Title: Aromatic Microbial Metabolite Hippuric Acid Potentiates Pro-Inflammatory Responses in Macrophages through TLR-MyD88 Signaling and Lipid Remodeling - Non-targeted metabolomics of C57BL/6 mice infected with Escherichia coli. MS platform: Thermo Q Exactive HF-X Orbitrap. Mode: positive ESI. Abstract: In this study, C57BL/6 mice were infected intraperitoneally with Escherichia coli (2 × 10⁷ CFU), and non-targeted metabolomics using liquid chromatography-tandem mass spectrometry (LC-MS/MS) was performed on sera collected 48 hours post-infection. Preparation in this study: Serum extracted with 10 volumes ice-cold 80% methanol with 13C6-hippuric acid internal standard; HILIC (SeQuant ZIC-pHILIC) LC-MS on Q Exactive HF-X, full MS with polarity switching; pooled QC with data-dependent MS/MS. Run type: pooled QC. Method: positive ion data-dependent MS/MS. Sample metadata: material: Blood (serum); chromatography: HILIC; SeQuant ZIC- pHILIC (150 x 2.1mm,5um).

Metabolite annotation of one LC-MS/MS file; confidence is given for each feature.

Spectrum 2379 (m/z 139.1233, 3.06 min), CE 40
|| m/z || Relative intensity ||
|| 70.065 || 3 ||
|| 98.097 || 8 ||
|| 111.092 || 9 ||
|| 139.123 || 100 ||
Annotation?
Composition C8H15N2+; not identified further. Estimated probability 1.00.
Fragment ions: 70.065 C4H8N+ (C4H7N lost) | 98.097 C6H12N+ (C2H3N lost) | 111.092 C6H11N2+ (C2H4 lost) | 139.123 precursor

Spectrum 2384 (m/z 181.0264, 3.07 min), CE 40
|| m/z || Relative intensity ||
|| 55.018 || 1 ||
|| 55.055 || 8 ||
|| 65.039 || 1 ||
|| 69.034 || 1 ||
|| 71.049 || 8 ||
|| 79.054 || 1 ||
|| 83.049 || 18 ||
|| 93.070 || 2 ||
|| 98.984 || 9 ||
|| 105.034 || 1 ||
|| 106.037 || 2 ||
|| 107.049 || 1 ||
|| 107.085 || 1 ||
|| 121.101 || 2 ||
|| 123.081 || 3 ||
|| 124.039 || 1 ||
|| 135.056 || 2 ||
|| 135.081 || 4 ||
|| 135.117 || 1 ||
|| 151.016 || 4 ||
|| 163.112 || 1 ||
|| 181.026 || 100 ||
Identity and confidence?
Composition C5H10O5P+; not identified further. Estimated probability 0.96.
Structure candidates for C5H9O5P [M+H]+, most likely first: O=P12OCC(CO)(CO1)CO2 0.30 | O=P1(O)OCC2(COC2)CO1 (in silico) 0.06 | none of these 0.64
Fragment ions: 55.018 C3H3O+ (C2H7O4P lost) | 55.055 C4H7+ (CH3O5P lost) | 65.039 C5H5+ (H5O5P lost) | 69.034 C4H5O+ (CH5O4P lost) | 71.049 C4H7O+ (CH3O4P lost) | 83.049 C5H7O+ (H3PO4 lost) | 98.984 H4O4P+ (C5H6O lost) | 151.016 C4H8O4P+ (CH2O lost) | 181.026 precursor

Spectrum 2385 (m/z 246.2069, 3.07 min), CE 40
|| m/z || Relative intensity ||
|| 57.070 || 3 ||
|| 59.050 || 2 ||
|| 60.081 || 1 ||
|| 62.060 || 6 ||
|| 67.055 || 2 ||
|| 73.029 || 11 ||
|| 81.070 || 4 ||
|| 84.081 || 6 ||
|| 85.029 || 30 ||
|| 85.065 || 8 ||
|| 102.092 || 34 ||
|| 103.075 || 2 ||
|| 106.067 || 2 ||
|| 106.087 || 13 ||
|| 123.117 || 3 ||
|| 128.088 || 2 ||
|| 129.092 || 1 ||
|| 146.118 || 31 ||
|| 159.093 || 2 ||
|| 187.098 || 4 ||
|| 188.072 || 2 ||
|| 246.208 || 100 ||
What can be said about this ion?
Composition C13H28NO3+; not identified further. Estimated probability 0.98.
Fragment ions: 57.070 C4H9+ (C9H19NO3 lost) | 59.050 C3H7O+ (C10H21NO2 lost) | 60.081 C3H10N+ (C10H18O3 lost) | 62.060 C2H8NO+ (C11H20O2 lost) | 67.055 C5H7+ (C8H21NO3 lost) | 73.029 C3H5O2+ (C10H23NO lost) | 81.070 C6H9+ (C7H19NO3 lost) | 84.081 C5H10N+ (C8H18O3 lost) | 85.029 C4H5O2+ (C9H23NO lost) | 85.065 C5H9O+ (C8H19NO2 lost) | 102.092 C5H12NO+ (C8H16O2 lost) | 103.075 C5H11O2+ (C8H17NO lost) | 106.087 C4H12NO2+ (C9H16O lost) | 123.117 C9H15+ (C4H13NO3 lost) | 146.118 C7H16NO2+ (C6H12O lost) | 246.208 precursor

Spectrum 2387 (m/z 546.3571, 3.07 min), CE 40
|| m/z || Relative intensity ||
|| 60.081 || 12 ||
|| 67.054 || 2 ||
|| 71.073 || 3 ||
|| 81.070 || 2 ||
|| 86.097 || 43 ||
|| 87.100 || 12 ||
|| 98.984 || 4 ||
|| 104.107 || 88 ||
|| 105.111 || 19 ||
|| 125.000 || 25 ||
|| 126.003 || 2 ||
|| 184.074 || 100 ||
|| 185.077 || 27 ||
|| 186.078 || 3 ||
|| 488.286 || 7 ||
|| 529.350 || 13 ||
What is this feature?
Fragments are those of a lysophosphatidylcholine. Mass fits LPC 20:3, C28H52NO7P, as [M+H]+.
Fragment ions: 60.081 C3H10N+ | 86.097 C5H12N+ | 104.107 C5H14NO+ | 125.000 C2H6O4P+ | 184.074 C5H15NO4P+

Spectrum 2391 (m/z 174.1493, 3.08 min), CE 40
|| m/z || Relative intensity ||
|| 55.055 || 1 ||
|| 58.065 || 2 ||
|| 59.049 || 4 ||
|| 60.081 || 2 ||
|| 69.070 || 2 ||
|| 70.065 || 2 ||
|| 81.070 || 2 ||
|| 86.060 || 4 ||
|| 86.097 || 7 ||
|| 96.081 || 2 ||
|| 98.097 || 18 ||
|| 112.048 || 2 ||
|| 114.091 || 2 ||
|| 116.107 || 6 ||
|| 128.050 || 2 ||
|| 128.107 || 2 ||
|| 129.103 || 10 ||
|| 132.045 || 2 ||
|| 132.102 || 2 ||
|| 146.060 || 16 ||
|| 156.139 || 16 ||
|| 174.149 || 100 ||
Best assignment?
Composition C9H20NO2+; not identified further. Estimated probability 1.00.
Fragment ions: 55.055 C4H7+ (C5H13NO2 lost) | 58.065 C3H8N+ (C6H12O2 lost) | 59.049 C3H7O+ (C6H13NO lost) | 60.081 C3H10N+ (C6H10O2 lost) | 69.070 C5H9+ (C4H11NO2 lost) | 70.065 C4H8N+ (C5H12O2 lost) | 81.070 C6H9+ (C3H11NO2 lost) | 86.060 C4H8NO+ (C5H12O lost) | 86.097 C5H12N+ (C4H8O2 lost) | 96.081 C6H10N+ (C3H10O2 lost) | 98.097 C6H12N+ (C3H8O2 lost) | 114.091 C6H12NO+ (C3H8O lost) | 116.107 C6H14NO+ (C3H6O lost) | 128.107 C7H14NO+ (C2H6O lost) | 132.102 C6H14NO2+ (C3H6 lost) | 156.139 C9H18NO+ (H2O lost) | 174.149 precursor

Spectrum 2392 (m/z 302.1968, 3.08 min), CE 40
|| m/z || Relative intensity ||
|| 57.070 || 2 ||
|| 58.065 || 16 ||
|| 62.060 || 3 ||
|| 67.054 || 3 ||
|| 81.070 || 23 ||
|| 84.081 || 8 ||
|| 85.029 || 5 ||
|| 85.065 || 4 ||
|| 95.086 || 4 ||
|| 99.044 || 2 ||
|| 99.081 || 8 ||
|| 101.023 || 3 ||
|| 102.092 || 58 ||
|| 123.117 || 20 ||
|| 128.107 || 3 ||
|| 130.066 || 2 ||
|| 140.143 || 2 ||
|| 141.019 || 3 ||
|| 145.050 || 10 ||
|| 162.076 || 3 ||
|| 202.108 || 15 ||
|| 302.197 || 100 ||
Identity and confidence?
Composition C15H28NO5+; not identified further. Estimated probability 0.98.
Fragment ions: 58.065 C3H8N+ | 62.060 C2H8NO+ | 67.054 C5H7+ | 81.070 C6H9+ | 84.081 C5H10N+ | 85.029 C4H5O2+ | 85.065 C5H9O+ | 95.086 C7H11+ | 99.081 C6H11O+ | 101.023 C4H5O3+ | 102.092 C5H12NO+ | 123.117 C9H15+ (C6H13NO5 lost) | 128.107 C7H14NO+ (C8H14O4 lost) | 141.019 C6H5O4+ (C9H23NO lost) | 145.050 C6H9O4+ (C9H19NO lost) | 162.076 C6H12NO4+ (C9H16O lost) | 202.108 C9H16NO4+ (C6H12O lost) | 302.197 precursor

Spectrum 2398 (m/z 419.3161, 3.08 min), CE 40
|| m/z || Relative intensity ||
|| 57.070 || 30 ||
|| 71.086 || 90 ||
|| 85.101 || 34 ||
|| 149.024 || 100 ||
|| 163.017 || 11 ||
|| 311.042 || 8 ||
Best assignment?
Composition C26H43O4+; not identified further. Likely class: Benzene and substituted derivatives. Estimated probability 1.00.
Fragment ions: 57.070 C4H9+ | 71.086 C5H11+ | 85.101 C6H13+ | 149.024 C8H5O3+

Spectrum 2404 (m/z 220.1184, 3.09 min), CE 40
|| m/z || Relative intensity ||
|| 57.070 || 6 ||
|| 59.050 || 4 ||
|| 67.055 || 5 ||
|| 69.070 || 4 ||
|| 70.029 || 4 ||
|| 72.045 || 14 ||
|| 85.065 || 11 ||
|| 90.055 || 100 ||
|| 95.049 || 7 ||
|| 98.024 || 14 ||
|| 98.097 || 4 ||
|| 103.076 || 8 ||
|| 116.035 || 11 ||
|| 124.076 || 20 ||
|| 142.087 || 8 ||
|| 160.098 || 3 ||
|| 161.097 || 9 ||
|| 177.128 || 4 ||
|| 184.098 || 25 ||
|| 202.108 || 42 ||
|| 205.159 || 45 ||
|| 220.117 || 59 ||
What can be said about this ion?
pantothenic acid, C9H17NO5, [M+H]+, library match (level 2). SMILES CC(C)(CO)C(O)C(=O)NCCC(=O)O. Belongs to Organic oxygen compounds > Organooxygen compounds.
Fragment ions: 57.070 C4H9+ (C5H9NO5 lost) | 59.050 C3H7O+ (C6H11NO4 lost) | 67.055 C5H7+ (C4H11NO5 lost) | 69.070 C5H9+ (C4H9NO5 lost) | 70.029 C3H4NO+ (C6H14O4 lost) | 72.045 C3H6NO+ (C6H12O4 lost) | 85.065 C5H9O+ (C4H9NO4 lost) | 90.055 C3H8NO2+ (C6H10O3 lost) | 95.049 C6H7O+ (C3H11NO4 lost) | 98.024 C4H4NO2+ (C5H14O3 lost) | 103.076 C5H11O2+ (*C(O)C(C)(C)CO) | 116.035 C4H6NO3+ (*C(=O)NCCC(=O)O) | 124.076 C7H10NO+ (C2H8O4 lost) | 142.087 C7H12NO2+ (C2H6O3 lost) | 160.098 C7H14NO3+ (*CNC(=O)C(O)C(C)(C)CO) | 184.098 C9H14NO3+ (2 H2O lost) | 202.108 C9H16NO4+ (H2O lost) | 220.117 precursor

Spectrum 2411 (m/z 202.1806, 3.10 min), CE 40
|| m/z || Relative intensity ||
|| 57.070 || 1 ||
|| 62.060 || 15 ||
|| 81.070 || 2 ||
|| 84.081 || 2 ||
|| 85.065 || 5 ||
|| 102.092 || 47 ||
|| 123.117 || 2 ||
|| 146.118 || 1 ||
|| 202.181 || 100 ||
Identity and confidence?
Neutral formula C11H23NO2 ([M+H]+); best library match 4-Hydroxy-1-(2-hydroxyethyl)-2,2,6,6-tetramethylpiperidine, SMILES CC1(C)CC(O)CC(C)(C)N1CCO.
Fragment ions: 62.060 C2H8NO+ (C9H16O lost) | 81.070 C6H9+ (C5H15NO2 lost) | 84.081 C5H10N+ tetrahydropyridinium (piperidine type) | 85.065 C5H9O+ (C6H15NO lost) | 102.092 C5H12NO+ (C6H12O lost) | 123.117 C9H15+ (C2H9NO2 lost) | 146.118 C7H16NO2+ (C4H8 lost) | 202.181 precursor

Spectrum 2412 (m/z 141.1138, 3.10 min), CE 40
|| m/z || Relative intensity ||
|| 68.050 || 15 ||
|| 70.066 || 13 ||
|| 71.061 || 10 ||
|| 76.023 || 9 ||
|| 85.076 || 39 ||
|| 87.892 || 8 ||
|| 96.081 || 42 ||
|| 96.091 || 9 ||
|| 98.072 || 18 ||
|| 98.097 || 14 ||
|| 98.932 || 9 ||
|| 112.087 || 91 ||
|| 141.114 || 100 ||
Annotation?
Likely formula C6H12N4 ([M+H]+, ion C6H13N4+). Likely class: Diazinanes. Estimated probability 0.95.
Structure candidates for C6H12N4 [M+H]+, most likely first: Methenamine, C1N2CN3CN1CN(C2)C3 0.30 | 1,3,5,7-tetrazatricyclo[5.1.1.13,5]decane, C1N2CN1CN1CN(C1)C2 0.07 | 1,2,3,4,5,6,7,8-octahydropyrazino[2,3-b]pyrazine, C1CNC2=C(N1)NCCN2 0.06 | none of these 0.57
Fragment ions: 68.050 C4H6N+ (C2H7N3 lost) | 70.066 C4H8N+ (C2H5N3 lost) | 71.061 C3H7N2+ (C3H6N2 lost) | 85.076 C4H9N2+ (C2H4N2 lost) | 98.072 C4H8N3+ (C2H5N lost) | 112.087 C5H10N3+ (CH3N lost) | 141.114 precursor

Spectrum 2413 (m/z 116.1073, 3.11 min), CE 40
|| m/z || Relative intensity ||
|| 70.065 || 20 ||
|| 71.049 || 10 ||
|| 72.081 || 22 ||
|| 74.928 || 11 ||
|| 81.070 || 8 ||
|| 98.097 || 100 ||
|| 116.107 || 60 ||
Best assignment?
Composition C6H14NO+; not identified further. May be an in-source fragment. Estimated probability 1.00.
Fragment ions: 70.065 C4H8N+ (C2H6O lost) | 71.049 C4H7O+ (C2H7N lost) | 72.081 C4H10N+ (C2H4O lost) | 81.070 C6H9+ (H2O + NH3 lost) | 98.097 C6H12N+ (H2O lost) | 116.107 precursor

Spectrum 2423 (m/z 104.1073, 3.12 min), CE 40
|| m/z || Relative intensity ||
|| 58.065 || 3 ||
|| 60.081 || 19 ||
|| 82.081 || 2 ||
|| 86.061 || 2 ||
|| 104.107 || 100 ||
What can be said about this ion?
Composition C5H14NO+; not identified further. Likely class: Organonitrogen compounds. May be an in-source fragment. Estimated probability 1.00.
Fragment ions: 58.065 C3H8N+ (C2H6O lost) | 60.081 C3H10N+ (C2H4O lost) | 104.107 precursor

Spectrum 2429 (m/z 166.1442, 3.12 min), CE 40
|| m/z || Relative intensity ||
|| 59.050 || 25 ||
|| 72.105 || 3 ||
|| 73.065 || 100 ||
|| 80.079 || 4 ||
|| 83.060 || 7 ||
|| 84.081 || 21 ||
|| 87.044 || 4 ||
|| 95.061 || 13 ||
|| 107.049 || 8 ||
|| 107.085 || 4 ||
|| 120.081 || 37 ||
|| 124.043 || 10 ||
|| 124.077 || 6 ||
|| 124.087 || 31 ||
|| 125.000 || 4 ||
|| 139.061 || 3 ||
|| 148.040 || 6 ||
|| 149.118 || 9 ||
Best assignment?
Composition C7H20NO3+; not identified further. Likely class: Organooxygen compounds. Estimated probability 0.99.
Fragment ions: 59.050 C3H7O+ (C4H13NO2 lost) | 73.065 C4H9O+ (C3H11NO2 lost) | 87.044 C4H7O2+ (C3H13NO lost) | 149.118 C7H17O3+ (NH3 lost)

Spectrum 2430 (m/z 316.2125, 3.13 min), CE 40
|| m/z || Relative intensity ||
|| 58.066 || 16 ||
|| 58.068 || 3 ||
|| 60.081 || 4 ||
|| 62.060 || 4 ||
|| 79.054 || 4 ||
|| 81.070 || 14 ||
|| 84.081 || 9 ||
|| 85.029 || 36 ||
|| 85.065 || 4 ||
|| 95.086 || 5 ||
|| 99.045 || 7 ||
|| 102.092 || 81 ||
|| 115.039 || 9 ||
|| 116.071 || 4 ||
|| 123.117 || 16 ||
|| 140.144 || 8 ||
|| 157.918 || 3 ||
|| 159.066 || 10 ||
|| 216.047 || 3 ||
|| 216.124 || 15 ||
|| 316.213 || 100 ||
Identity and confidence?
CAR 9:1;O, C16H29NO5, [M+H]+; acylcarnitine by its class-specific fragments.
Fragment ions: 58.066 C3H8N+ | 60.081 C3H10N+ | 62.060 C2H8NO+ | 79.054 C6H7+ | 81.070 C6H9+ | 84.081 C5H10N+ | 85.029 C4H5O2+ | 85.065 C5H9O+ | 95.086 C7H11+ | 99.045 C5H7O2+ | 102.092 C5H12NO+ | 115.039 C5H7O3+ | 116.071 C5H10NO2+ | 123.117 C9H15+ (C7H15NO5 lost) | 140.144 C9H18N+ (C7H12O5 lost) | 159.066 C7H11O4+ (C9H19NO lost) | 216.124 C10H18NO4+ (C6H12O lost) | 316.213 precursor

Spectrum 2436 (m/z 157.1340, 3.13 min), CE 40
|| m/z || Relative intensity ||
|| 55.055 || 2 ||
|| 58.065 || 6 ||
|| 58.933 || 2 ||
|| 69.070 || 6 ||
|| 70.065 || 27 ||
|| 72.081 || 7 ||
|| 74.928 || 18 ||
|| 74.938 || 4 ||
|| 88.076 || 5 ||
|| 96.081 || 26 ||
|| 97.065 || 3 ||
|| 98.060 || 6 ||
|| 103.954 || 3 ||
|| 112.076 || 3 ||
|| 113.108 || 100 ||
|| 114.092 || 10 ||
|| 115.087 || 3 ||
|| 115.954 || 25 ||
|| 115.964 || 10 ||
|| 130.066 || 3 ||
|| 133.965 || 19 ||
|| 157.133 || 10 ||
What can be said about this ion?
Composition C8H17N2O+; not identified further. Estimated probability 0.95.
Fragment ions: 58.065 C3H8N+ (C5H9NO lost) | 69.070 C5H9+ (C3H8N2O lost) | 70.065 C4H8N+ (C4H9NO lost) | 72.081 C4H10N+ (C4H7NO lost) | 88.076 C4H10NO+ (C4H7N lost) | 96.081 C6H10N+ (C2H7NO lost) | 98.060 C5H8NO+ (C3H9N lost) | 113.108 C6H13N2+ (C2H4O lost) | 114.092 C6H12NO+ (C2H5N lost) | 157.133 precursor

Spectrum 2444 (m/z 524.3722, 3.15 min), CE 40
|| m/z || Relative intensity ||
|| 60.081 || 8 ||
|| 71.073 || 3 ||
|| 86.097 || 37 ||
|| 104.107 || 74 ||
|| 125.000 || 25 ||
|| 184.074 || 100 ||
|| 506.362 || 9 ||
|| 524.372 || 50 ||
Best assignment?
lysophosphatidylcholine; LPC 18:0; C26H54NO7P; [M+H]+.
Fragment ions: 60.081 C3H10N+ | 86.097 C5H12N+ | 104.107 C5H14NO+ | 125.000 C2H6O4P+ | 184.074 C5H15NO4P+ | 506.362 C26H53NO6P+ (H2O lost) | 524.372 precursor

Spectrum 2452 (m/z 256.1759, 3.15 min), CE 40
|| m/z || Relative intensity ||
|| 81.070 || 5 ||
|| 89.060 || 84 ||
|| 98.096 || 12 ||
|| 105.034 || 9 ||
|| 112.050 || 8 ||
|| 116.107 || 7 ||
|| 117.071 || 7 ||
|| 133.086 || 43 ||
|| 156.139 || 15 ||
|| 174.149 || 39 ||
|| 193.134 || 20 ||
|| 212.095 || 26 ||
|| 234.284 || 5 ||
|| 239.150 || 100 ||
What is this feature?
Composition C10H26NO6+; not identified further. Estimated probability 1.00.
Fragment ions: 81.070 C6H9+ (C4H17NO6 lost) | 89.060 C4H9O2+ (C6H17NO4 lost) | 105.034 C7H5O+ (C3H21NO5 lost) | 117.071 C9H9+ (CH17NO6 lost) | 133.086 C6H13O3+ (C4H13NO3 lost) | 156.139 C9H18NO+ (CH8O5 lost) | 174.149 C9H20NO2+ (CH6O4 lost) | 239.150 C10H23O6+ (NH3 lost)

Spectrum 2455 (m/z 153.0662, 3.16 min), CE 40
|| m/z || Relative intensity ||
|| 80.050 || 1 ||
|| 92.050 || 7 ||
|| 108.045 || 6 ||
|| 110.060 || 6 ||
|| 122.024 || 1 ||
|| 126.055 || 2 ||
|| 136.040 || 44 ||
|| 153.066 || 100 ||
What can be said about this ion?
C7H8N2O2, seen as [M+H]+; assigned to N1-Methyl-2-pyridone-5-carboxamide, Cn1cc(C(N)=O)ccc1=O. Likely class: Pyridines and derivatives. Estimated probability 0.94.
Structure candidates for C7H8N2O2 [M+H]+, most likely first: N1-Methyl-2-pyridone-5-carboxamide, Cn1cc(C(N)=O)ccc1=O 0.94 | none of these 0.06
Fragment ions: 92.050 C6H6N+ (CH3NO2 lost) | 108.045 C6H6NO+ (CH3NO lost) | 110.060 C6H8NO+ (HNCO lost) | 126.055 C6H8NO2+ (HCN lost) | 136.040 C7H6NO2+ (NH3 lost) | 153.066 precursor

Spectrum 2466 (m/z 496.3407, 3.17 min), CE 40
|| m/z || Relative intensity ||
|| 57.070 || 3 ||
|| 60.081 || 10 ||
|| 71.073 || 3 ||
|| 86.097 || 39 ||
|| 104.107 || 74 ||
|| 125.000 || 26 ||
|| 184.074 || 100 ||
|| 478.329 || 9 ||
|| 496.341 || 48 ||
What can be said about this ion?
Lipid: LPC 16:0 (C24H50NO7P, [M+H]+). The spectrum gives chain length, not branching or attachment site.
Fragment ions: 60.081 C3H10N+ | 86.097 C5H12N+ | 104.107 C5H14NO+ | 125.000 C2H6O4P+ | 184.074 C5H15NO4P+ | 478.329 C24H49NO6P+ (H2O lost) | 496.341 precursor

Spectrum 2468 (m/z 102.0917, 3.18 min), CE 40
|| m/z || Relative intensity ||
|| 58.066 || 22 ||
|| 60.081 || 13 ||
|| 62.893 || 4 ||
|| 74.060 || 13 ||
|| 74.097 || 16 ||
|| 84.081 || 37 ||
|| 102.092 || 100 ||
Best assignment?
Composition C5H12NO+; not identified further. Estimated probability 1.00.
Fragment ions: 58.066 C3H8N+ (C2H4O lost) | 60.081 C3H10N+ (C2H2O lost) | 74.060 C3H8NO+ (C2H4 lost) | 74.097 C4H12N+ (CO lost) | 84.081 C5H10N+ (H2O lost) | 102.092 precursor

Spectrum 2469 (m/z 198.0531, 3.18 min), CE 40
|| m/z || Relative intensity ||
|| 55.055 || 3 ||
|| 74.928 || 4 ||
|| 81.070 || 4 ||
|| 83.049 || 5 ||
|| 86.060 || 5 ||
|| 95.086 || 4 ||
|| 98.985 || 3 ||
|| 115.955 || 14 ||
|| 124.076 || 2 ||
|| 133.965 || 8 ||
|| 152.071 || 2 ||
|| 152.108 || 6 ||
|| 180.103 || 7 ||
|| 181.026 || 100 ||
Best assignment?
Composition C5H13NO5P+; not identified further. Estimated probability 0.99.
Structure candidates for C5H9O5P [M+NH4]+, most likely first: O=P12OCC(CO)(CO1)CO2 0.22 | none of these 0.78
Fragment ions: 83.049 C5H7O+ (H6NO4P lost) | 181.026 C5H10O5P+ (NH3 lost)

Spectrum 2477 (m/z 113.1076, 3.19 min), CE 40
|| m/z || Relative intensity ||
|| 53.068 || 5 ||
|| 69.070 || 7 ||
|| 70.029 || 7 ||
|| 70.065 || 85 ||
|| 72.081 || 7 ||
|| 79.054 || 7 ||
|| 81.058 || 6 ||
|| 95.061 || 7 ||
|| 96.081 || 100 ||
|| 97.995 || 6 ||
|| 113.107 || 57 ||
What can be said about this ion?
Composition C6H13N2+; not identified further. Estimated probability 1.00.
Fragment ions: 69.070 C5H9+ (CH4N2 lost) | 70.065 C4H8N+ (C2H5N lost) | 72.081 C4H10N+ (C2H3N lost) | 96.081 C6H10N+ (NH3 lost) | 113.107 precursor

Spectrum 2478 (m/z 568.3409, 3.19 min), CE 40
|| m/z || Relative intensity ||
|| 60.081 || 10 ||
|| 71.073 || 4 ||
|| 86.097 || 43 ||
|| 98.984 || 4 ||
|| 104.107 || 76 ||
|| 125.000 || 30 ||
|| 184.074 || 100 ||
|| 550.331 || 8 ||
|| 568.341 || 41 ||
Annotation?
LPC 22:6, C30H50NO7P, [M+H]+; lysophosphatidylcholine by its class-specific fragments.
Fragment ions: 60.081 C3H10N+ | 86.097 C5H12N+ | 104.107 C5H14NO+ | 125.000 C2H6O4P+ | 184.074 C5H15NO4P+ | 550.331 C30H49NO6P+ (H2O lost) | 568.341 precursor

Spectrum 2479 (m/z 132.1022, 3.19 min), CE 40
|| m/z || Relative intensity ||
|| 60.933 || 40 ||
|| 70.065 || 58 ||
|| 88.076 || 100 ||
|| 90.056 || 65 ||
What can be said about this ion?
Composition C6H14NO2+; not identified further. May be an in-source fragment. Estimated probability 1.00.
Fragment ions: 70.065 C4H8N+ (C2H6O2 lost) | 88.076 C4H10NO+ (C2H4O lost) | 90.056 C3H8NO2+ (C3H6 lost)

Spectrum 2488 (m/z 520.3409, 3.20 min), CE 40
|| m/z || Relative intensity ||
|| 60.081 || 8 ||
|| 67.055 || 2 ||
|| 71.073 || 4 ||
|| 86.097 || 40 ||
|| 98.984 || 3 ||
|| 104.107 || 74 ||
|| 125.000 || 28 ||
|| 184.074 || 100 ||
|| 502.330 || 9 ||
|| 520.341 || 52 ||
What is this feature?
Lipid: LPC 18:2 (C26H50NO7P, [M+H]+).
Fragment ions: 60.081 C3H10N+ | 86.097 C5H12N+ | 104.107 C5H14NO+ | 125.000 C2H6O4P+ | 184.074 C5H15NO4P+ | 502.330 C26H49NO6P+ (H2O lost) | 520.341 precursor
